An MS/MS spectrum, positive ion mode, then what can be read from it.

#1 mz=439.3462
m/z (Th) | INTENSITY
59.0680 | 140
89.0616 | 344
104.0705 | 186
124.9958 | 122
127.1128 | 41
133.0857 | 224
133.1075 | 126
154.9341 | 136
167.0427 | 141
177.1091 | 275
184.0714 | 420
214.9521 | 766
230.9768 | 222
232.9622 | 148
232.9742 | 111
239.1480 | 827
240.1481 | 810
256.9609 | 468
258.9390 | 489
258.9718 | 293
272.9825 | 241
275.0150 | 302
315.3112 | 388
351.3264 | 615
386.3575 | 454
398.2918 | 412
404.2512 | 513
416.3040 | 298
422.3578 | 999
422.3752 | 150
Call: Unknown. Retention 4.0 min.

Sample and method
Organism: Rattus norvegicus
Genotype: high capacity runner
Method: reversed phase LC-QTOF
Time: 52 weeks of diet
Material: plasma
Feeding state: Fed
Treatment: caloric restriction 40%
Data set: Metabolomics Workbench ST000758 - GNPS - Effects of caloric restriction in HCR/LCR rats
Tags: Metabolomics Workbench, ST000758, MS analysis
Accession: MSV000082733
